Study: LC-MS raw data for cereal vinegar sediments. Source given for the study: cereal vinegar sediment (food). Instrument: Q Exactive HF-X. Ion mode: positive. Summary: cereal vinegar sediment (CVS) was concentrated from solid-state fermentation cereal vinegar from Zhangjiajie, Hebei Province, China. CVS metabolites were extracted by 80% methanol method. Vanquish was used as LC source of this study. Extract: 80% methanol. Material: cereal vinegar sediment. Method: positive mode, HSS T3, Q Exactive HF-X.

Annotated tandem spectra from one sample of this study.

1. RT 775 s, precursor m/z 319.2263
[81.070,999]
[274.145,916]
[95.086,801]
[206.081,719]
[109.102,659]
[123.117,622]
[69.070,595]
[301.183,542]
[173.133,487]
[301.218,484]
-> Ion formula C20H31O3+; adduct and structure open.
Peaks:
  m/z 69.070 C5H9+
  m/z 81.070 C6H9+
  m/z 95.086 C7H11+
  m/z 109.102 C8H13+
  m/z 123.117 C9H15+
  m/z 173.133 C13H17+
  m/z 301.218 C20H29O2+

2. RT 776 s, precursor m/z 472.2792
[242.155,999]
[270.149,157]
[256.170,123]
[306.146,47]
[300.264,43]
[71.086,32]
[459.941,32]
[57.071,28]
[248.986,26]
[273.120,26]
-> No annotation.

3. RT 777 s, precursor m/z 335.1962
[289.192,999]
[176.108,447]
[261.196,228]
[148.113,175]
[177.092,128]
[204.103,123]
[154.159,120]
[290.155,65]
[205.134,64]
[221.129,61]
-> Ion C18H27N2O4+, likely [M+H]+ of C18H26N2O4; structure open.
Peaks:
  m/z 148.113 C10H14N+
  m/z 154.159 C10H20N+
  m/z 176.108 C11H14NO+
  m/z 177.092 C11H13O2+
  m/z 204.103 C12H14NO2+
  m/z 205.134 C12H17N2O+
  m/z 221.129 C12H17N2O2+
  m/z 261.196 C16H25N2O+
  m/z 289.192 C17H25N2O2+

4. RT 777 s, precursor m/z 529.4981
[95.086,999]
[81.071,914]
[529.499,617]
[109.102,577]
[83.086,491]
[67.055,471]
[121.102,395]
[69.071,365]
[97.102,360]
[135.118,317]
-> Ion formula C36H65O2+; adduct and structure open.
Peaks:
  m/z 67.055 C5H7+
  m/z 69.071 C5H9+
  m/z 81.071 C6H9+
  m/z 83.086 C6H11+
  m/z 95.086 C7H11+
  m/z 97.102 C7H13+
  m/z 109.102 C8H13+
  m/z 121.102 C9H13+
  m/z 135.118 C10H15+
  m/z 529.499 precursor

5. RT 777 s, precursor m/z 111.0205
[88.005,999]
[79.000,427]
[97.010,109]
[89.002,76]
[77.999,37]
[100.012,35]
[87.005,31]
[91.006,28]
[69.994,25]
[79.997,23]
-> Unassigned.

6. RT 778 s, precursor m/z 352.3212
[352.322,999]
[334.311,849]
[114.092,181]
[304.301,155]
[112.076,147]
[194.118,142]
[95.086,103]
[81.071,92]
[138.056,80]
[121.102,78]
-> Ion formula C22H42NO2+; adduct and structure open.
Peaks:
  m/z 81.071 C6H9+
  m/z 95.086 C7H11+
  m/z 112.076 C6H10NO+
  m/z 114.092 C6H12NO+
  m/z 121.102 C9H13+
  m/z 304.301 C21H38N+
  m/z 334.311 C22H40NO+
  m/z 352.322 precursor

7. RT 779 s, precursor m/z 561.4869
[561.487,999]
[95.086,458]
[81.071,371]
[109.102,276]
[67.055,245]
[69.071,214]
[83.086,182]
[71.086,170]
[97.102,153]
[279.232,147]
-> Ion formula C36H65O4+; adduct and structure open.
Possible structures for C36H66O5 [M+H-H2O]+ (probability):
  CCCCCCC(O)CC=CCCCCCCCC(=O)OC(=O)CCCCCCCC=CCC(O)CCCCCC, p=4%
  CCCCCC=CCC(CCCCCCCCC(=O)O)OC(CC=CCCCCC)CCCCCCCCC(=O)O, p=4%
  CCCCCCC(CC=CCCCCCCCC(=O)O)OC(CC=CCCCCCCCC(=O)O)CCCCCC, p=4%
  CCCCCCC(O)CC=CCCCCCCCC(=O)OC(CC=CCCCCCCCC(=O)O)CCCCCC, p=3%
  none of these, p=85%
Peaks:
  m/z 67.055 C5H7+
  m/z 69.071 C5H9+
  m/z 71.086 C5H11+
  m/z 81.071 C6H9+
  m/z 83.086 C6H11+
  m/z 95.086 C7H11+
  m/z 97.102 C7H13+
  m/z 109.102 C8H13+
  m/z 561.487 precursor

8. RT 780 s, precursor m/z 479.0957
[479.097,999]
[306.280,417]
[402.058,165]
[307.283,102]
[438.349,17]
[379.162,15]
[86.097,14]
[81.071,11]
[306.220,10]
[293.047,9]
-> No confident match or formula.

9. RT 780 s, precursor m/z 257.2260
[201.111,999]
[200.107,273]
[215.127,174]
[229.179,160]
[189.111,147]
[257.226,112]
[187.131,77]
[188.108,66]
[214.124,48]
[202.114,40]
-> No confident match or formula.

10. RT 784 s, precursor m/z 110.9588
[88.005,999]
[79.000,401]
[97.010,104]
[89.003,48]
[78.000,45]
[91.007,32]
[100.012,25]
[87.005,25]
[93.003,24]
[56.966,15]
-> Not annotated.

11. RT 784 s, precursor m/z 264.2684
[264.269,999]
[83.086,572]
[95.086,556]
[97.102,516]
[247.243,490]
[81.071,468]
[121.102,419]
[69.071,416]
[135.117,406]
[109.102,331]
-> Ion formula C18H34N+; adduct and structure open.
Peaks:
  m/z 69.071 C5H9+
  m/z 81.071 C6H9+
  m/z 83.086 C6H11+
  m/z 95.086 C7H11+
  m/z 97.102 C7H13+
  m/z 109.102 C8H13+
  m/z 121.102 C9H13+
  m/z 135.117 C10H15+
  m/z 247.243 C18H31+
  m/z 264.269 precursor

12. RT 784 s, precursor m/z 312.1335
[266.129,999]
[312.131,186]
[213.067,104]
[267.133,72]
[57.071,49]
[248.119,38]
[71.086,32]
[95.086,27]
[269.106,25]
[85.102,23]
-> Ion C17H18N3O3+, likely [M+H]+ of C17H17N3O3; structure open.
Possible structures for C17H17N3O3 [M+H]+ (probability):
  CC(C)C(NC(=O)c1cc2c(cn1)[nH]c1ccccc12)C(=O)O, p=31%
  CC(C)C(NC(=O)c1nccc2c1[nH]c1ccccc12)C(=O)O (in silico), p=9%
  none of these, p=60%
Peaks:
  m/z 57.071 C4H9+
  m/z 213.067 C12H9N2O2+
  m/z 266.129 C16H16N3O+

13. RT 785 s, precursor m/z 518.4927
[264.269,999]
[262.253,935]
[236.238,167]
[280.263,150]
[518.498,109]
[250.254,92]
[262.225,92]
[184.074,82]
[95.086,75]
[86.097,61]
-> Ion formula C34H64NO2+; adduct and structure open.
Peaks:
  m/z 86.097 C5H12N+
  m/z 95.086 C7H11+
  m/z 236.238 C16H30N+
  m/z 250.254 C17H32N+
  m/z 262.253 C18H32N+
  m/z 264.269 C18H34N+
  m/z 518.498 precursor

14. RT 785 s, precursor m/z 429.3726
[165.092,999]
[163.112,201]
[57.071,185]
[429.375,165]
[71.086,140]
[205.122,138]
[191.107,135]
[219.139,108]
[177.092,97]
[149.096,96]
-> Ion formula C29H49O2+; adduct and structure open.
Peaks:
  m/z 57.071 C4H9+
  m/z 71.086 C5H11+
  m/z 149.096 C10H13O+
  m/z 163.112 C11H15O+
  m/z 165.092 C10H13O2+
  m/z 177.092 C11H13O2+
  m/z 191.107 C12H15O2+
  m/z 205.122 C13H17O2+
  m/z 219.139 C14H19O2+
  m/z 429.375 precursor

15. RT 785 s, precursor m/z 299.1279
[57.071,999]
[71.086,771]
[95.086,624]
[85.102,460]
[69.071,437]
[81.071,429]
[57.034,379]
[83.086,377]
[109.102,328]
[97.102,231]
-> Ion formula C18H19O4+; adduct and structure open.
Peaks:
  m/z 57.034 C3H5O+
  m/z 57.071 C4H9+
  m/z 69.071 C5H9+
  m/z 71.086 C5H11+
  m/z 81.071 C6H9+
  m/z 83.086 C6H11+
  m/z 85.102 C6H13+
  m/z 95.086 C7H11+
  m/z 97.102 C7H13+
  m/z 109.102 C8H13+

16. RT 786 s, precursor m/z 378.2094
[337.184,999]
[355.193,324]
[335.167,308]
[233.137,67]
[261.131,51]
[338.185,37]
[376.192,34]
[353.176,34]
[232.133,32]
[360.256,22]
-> Unassigned.

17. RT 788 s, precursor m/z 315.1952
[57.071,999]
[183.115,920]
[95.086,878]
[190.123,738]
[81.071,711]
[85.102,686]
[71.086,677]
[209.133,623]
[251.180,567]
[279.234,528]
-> Ion formula C20H27O3+; adduct and structure open.
Peaks:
  m/z 57.071 C4H9+
  m/z 71.086 C5H11+
  m/z 81.071 C6H9+
  m/z 85.102 C6H13+
  m/z 95.086 C7H11+
  m/z 209.133 C16H17+
  m/z 251.180 C19H23+

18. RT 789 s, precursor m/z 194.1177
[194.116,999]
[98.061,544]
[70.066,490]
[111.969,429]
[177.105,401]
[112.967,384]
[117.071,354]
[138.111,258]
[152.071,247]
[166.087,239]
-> Ion formula C11H16NO2+; adduct and structure open.
Peaks:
  m/z 70.066 C4H8N+
  m/z 98.061 C5H8NO+
  m/z 117.071 C9H9+
  m/z 152.071 C8H10NO2+
  m/z 166.087 C9H12NO2+

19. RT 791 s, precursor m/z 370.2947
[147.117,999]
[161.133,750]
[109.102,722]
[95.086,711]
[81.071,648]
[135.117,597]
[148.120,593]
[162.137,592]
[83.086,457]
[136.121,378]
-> Ion formula C21H40NO4+; adduct and structure open.
Peaks:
  m/z 81.071 C6H9+
  m/z 83.086 C6H11+
  m/z 95.086 C7H11+
  m/z 109.102 C8H13+
  m/z 135.117 C10H15+
  m/z 147.117 C11H15+
  m/z 161.133 C12H17+

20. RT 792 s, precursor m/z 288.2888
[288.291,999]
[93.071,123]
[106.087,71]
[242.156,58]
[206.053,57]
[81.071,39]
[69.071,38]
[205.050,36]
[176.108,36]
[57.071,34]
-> Ion formula C17H38NO2+; adduct and structure open.
Peaks:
  m/z 57.071 C4H9+
  m/z 69.071 C5H9+
  m/z 81.071 C6H9+
  m/z 93.071 C7H9+
  m/z 288.291 precursor

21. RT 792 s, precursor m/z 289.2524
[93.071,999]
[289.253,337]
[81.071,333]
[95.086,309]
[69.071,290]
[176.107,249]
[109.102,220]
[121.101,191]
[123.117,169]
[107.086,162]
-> Ion formula C20H33O+; adduct and structure open.
Peaks:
  m/z 69.071 C5H9+
  m/z 81.071 C6H9+
  m/z 93.071 C7H9+
  m/z 95.086 C7H11+
  m/z 107.086 C8H11+
  m/z 109.102 C8H13+
  m/z 121.101 C9H13+
  m/z 123.117 C9H15+
  m/z 289.253 precursor

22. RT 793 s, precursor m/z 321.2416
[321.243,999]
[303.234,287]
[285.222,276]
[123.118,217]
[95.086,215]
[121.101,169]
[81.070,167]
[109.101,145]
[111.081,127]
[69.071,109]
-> Ion formula C20H33O3+; adduct and structure open.
Peaks:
  m/z 69.071 C5H9+
  m/z 81.070 C6H9+
  m/z 95.086 C7H11+
  m/z 109.101 C8H13+
  m/z 111.081 C7H11O+
  m/z 121.101 C9H13+
  m/z 123.118 C9H15+
  m/z 285.222 C20H29O+
  m/z 303.234 C20H31O2+
  m/z 321.243 precursor

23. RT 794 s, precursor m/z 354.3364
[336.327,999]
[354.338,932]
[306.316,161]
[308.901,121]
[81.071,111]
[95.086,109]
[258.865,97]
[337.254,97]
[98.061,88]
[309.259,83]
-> Ion formula C22H44NO2+; adduct and structure open.
Peaks:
  m/z 81.071 C6H9+
  m/z 95.086 C7H11+
  m/z 98.061 C5H8NO+
  m/z 306.316 C21H40N+
  m/z 336.327 C22H42NO+
  m/z 354.338 precursor

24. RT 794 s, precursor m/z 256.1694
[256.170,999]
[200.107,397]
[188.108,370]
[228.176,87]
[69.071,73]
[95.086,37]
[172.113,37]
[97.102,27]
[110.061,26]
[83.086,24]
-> Ion formula C17H22NO+; adduct and structure open.
Peaks:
  m/z 69.071 C5H9+
  m/z 83.086 C6H11+
  m/z 95.086 C7H11+
  m/z 97.102 C7H13+
  m/z 110.061 C6H8NO+
  m/z 172.113 C12H14N+
  m/z 188.108 C12H14NO+
  m/z 200.107 C13H14NO+
  m/z 228.176 C16H22N+
  m/z 256.170 precursor

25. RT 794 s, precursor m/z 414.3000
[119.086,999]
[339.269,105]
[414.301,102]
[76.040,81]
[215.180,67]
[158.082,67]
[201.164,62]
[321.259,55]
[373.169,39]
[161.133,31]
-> Ion formula C26H40NO3+; adduct and structure open.
Peaks:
  m/z 76.040 C2H6NO2+
  m/z 119.086 C9H11+
  m/z 158.082 C7H12NO3+
  m/z 201.164 C15H21+
  m/z 215.180 C16H23+
  m/z 321.259 C24H33+
  m/z 339.269 C24H35O+
  m/z 414.301 precursor

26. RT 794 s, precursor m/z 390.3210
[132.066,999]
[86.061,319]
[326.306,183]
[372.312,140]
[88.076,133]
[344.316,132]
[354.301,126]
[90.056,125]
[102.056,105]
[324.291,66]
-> Ion C21H44NO5+, likely [M+H]+ of C21H43NO5; structure open.
Possible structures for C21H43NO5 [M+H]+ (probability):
  CCCCCCCCCCCCCCC(O)C(O)C(CO)NC(C)C(=O)O (in silico), p=18%
  none of these, p=82%
Peaks:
  m/z 86.061 C4H8NO+
  m/z 88.076 C4H10NO+
  m/z 90.056 C3H8NO2+
  m/z 102.056 C4H8NO2+
  m/z 132.066 C5H10NO3+
  m/z 324.291 C20H38NO2+
  m/z 326.306 C20H40NO2+
  m/z 354.301 C21H40NO3+
  m/z 372.312 C21H42NO4+

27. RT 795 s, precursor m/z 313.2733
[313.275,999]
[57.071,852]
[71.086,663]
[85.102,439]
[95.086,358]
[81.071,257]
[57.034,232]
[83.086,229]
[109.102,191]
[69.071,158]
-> Ion formula C19H37O3+; adduct and structure open. Possibly formed in the source.
Peaks:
  m/z 57.034 C3H5O+
  m/z 57.071 C4H9+
  m/z 69.071 C5H9+
  m/z 71.086 C5H11+
  m/z 81.071 C6H9+
  m/z 83.086 C6H11+
  m/z 85.102 C6H13+
  m/z 95.086 C7H11+
  m/z 109.102 C8H13+
  m/z 313.275 precursor

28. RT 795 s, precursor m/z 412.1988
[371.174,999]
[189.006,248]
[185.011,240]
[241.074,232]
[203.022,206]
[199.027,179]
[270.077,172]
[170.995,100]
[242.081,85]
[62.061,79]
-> Unassigned.

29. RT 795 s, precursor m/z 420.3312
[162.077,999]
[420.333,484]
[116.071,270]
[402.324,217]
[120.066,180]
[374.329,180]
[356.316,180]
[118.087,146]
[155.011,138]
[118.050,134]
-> Ion C22H46NO6+, likely [M+H]+ of C22H45NO6; structure open.
Possible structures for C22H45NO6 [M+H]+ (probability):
  CCCCCCCCCCCCCCC(O)C(O)C(CO)NC(C(=O)O)C(C)O (in silico), p=18%
  none of these, p=82%
Peaks:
  m/z 116.071 C5H10NO2+
  m/z 118.050 C4H8NO3+
  m/z 118.087 C5H12NO2+
  m/z 120.066 C4H10NO3+
  m/z 162.077 C6H12NO4+
  m/z 356.316 C21H42NO3+
  m/z 374.329 C21H44NO4+
  m/z 402.324 C22H44NO5+
  m/z 420.333 precursor

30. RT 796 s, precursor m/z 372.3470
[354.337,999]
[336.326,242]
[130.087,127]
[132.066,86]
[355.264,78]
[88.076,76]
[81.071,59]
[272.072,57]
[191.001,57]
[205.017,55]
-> Ion C22H46NO3+, likely [M+H]+ of C22H45NO3; structure open.
Peaks:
  m/z 81.071 C6H9+
  m/z 88.076 C4H10NO+
  m/z 130.087 C6H12NO2+
  m/z 132.066 C5H10NO3+
  m/z 354.337 C22H44NO2+
